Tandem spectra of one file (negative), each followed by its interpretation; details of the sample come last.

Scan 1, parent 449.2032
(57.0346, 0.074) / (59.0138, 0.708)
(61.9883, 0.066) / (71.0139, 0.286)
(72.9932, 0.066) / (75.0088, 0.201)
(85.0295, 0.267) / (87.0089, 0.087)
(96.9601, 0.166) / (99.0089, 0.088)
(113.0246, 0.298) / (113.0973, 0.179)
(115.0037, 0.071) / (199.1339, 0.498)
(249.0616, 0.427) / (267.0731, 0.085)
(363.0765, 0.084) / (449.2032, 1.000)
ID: Tentative composition C20H33O11-. (p = 0.68). Collision energy 27.5.
Peak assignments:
- 57.0346 C3H5O-
- 59.0138 C2H3O2-
- 71.0139 C3H3O2-
- 72.9932 C2HO3-
- 75.0088 C2H3O3-
- 85.0295 C4H5O2-
- 87.0089 C3H3O3-
- 99.0089 C4H3O3-
- 113.0246 C5H5O3-
- 113.0973 C7H13O-
- 115.0037 C4H3O4-
- 199.1339 C11H19O3-
- 249.0616 C9H13O8-
- 267.0731 C9H15O9-
- 449.2032 precursor

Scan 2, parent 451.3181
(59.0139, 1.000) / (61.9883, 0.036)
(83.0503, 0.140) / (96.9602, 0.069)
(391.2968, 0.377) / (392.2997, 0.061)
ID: The ion is best explained as C25H43N2O5-. Collision energy 27.5.
Peak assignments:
- 59.0139 C2H3O2-
- 83.0503 C5H7O-
- 391.2968 C23H39N2O3-

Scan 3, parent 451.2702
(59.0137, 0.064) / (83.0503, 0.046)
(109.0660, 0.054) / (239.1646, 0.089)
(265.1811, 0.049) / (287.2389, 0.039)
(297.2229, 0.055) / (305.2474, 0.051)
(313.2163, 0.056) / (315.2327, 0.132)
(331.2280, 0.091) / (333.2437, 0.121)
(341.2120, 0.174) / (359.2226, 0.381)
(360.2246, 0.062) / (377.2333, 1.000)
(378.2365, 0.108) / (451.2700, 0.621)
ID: Ion formula C25H39O7-; adduct and structure open. (p = 1.00). Collision energy 27.5.
Peak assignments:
- 59.0137 C2H3O2-
- 83.0503 C5H7O-
- 109.0660 C7H9O-
- 265.1811 C16H25O3-
- 297.2229 C21H29O-
- 331.2280 C21H31O3-
- 333.2437 C21H33O3-
- 377.2333 C22H33O5-
- 451.2700 precursor

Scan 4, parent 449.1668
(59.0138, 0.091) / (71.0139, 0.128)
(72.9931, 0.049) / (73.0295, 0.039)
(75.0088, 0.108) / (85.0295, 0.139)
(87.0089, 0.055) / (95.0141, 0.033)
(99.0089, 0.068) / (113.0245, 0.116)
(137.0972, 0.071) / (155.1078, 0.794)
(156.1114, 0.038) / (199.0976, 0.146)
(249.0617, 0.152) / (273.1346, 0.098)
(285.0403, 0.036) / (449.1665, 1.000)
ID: Ion formula C19H29O12-; adduct and structure open. (p = 1.00). Collision energy 27.5.
Peak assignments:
- 59.0138 C2H3O2-
- 71.0139 C3H3O2-
- 72.9931 C2HO3-
- 73.0295 C3H5O2-
- 75.0088 C2H3O3-
- 85.0295 C4H5O2-
- 87.0089 C3H3O3-
- 95.0141 C5H3O2-
- 99.0089 C4H3O3-
- 113.0245 C5H5O3-
- 137.0972 C9H13O-
- 155.1078 C9H15O2-
- 199.0976 C10H15O4-
- 249.0617 C9H13O8-
- 273.1346 C13H21O6-
- 449.1665 precursor

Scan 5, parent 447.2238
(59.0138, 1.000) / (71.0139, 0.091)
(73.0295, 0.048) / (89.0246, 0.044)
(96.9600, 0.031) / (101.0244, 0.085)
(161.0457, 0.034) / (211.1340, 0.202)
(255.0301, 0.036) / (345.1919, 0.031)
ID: Ion formula C21H35O10-; adduct and structure open. Class: Prenol lipids. (p = 1.00). Collision energy 27.5.
Peak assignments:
- 59.0138 C2H3O2-
- 71.0139 C3H3O2-
- 73.0295 C3H5O2-
- 89.0246 C3H5O3-
- 101.0244 C4H5O3-
- 211.1340 C12H19O3-

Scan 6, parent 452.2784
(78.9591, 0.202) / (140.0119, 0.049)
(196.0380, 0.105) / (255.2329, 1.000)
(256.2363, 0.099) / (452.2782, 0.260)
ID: Level 3: LPE 16:0 | C21H44NO7P | [M-H]-. The spectrum gives chain length, not branching or attachment site. Collision energy 27.5.
Peak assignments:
- 78.9591 O3P-
- 140.0119 C2H7NO4P-
- 196.0380 C5H11NO5P-
- 255.2329 C16H31O2-
- 452.2782 precursor

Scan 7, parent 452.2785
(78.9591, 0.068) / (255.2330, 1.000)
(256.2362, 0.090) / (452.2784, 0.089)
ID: Lipid: LPE 16:0 (C21H44NO7P, [M-H]-). The spectrum gives chain length, not branching or attachment site. Collision energy 27.5.
Peak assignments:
- 78.9591 O3P-
- 255.2330 C16H31O2-
- 452.2784 precursor

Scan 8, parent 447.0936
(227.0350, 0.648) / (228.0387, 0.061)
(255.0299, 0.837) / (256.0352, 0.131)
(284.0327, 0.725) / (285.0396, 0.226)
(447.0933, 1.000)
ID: [M-H]-, C21H20O11, O=c1c(OC2OC(CO)C(O)C(O)C2O)c(-c2ccc(O)cc2)oc2cc(O)cc(O)c12, Kaempferol-3-O-glucoside [level 2] Isomers are not excluded. Belongs to Phenylpropanoids and polyketides > Flavonoids. Collision energy 27.5.
Peak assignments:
- 227.0350 C13H7O4-
- 284.0327 C15H8O6-•
- 447.0933 precursor

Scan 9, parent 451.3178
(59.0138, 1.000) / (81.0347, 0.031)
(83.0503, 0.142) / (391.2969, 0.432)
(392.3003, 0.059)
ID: The ion is best explained as C25H43N2O5-. Collision energy 27.5.
Peak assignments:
- 59.0138 C2H3O2-
- 83.0503 C5H7O-
- 391.2969 C23H39N2O3-

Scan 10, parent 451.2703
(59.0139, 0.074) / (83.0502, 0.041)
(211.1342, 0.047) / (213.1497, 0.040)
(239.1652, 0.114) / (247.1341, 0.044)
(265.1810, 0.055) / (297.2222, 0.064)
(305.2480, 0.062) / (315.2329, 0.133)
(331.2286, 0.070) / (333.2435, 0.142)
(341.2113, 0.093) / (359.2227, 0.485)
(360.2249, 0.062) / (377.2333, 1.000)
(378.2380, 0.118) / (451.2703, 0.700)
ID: Ion formula C25H39O7-; adduct and structure open. (p = 1.00). Collision energy 27.5.
Peak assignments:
- 59.0139 C2H3O2-
- 83.0502 C5H7O-
- 211.1342 C12H19O3-
- 213.1497 C12H21O3-
- 239.1652 C14H23O3-
- 247.1341 C15H19O3-
- 265.1810 C16H25O3-
- 297.2222 C21H29O-
- 315.2329 C21H31O2-
- 331.2286 C21H31O3-
- 333.2435 C21H33O3-
- 359.2227 C22H31O4-
- 377.2333 C22H33O5-
- 451.2703 precursor

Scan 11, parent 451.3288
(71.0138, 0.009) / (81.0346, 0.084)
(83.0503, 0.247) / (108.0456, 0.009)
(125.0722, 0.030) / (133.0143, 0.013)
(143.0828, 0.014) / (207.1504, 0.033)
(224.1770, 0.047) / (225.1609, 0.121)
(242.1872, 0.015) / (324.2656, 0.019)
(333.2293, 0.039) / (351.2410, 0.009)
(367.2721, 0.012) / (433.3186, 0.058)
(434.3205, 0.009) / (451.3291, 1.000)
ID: Ion formula C24H43N4O4-; adduct and structure open. Class: Lactams. (p = 0.98). Collision energy 27.5.
Peak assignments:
- 81.0346 C5H5O-
- 83.0503 C5H7O-
- 125.0722 C6H9N2O-
- 143.0828 C6H11N2O2-
- 207.1504 C12H19N2O-
- 224.1770 C12H22N3O-
- 225.1609 C12H21N2O2-
- 242.1872 C12H24N3O2-
- 324.2656 C18H34N3O2-
- 367.2721 C19H35N4O3-
- 433.3186 C24H41N4O3-
- 451.3291 precursor

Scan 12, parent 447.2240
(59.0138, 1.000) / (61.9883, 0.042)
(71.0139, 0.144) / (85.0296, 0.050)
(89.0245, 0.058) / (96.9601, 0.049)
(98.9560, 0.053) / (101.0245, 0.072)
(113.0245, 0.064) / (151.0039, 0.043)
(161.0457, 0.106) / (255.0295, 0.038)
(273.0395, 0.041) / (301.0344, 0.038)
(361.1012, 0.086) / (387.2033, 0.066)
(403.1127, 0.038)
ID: Ion formula C21H35O10-; adduct and structure open. Class: Prenol lipids. (p = 1.00). Collision energy 27.5.
Peak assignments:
- 59.0138 C2H3O2-
- 71.0139 C3H3O2-
- 85.0296 C4H5O2-
- 89.0245 C3H5O3-
- 101.0245 C4H5O3-
- 113.0245 C5H5O3-
- 161.0457 C6H9O5-
- 387.2033 C19H31O8-

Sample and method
Species named by the depositors: Raphanus sativus
Acquired on: Q Exactive
Data set: Reference metabolome of Raphanus sativus, several tissues, redundant spectra removed
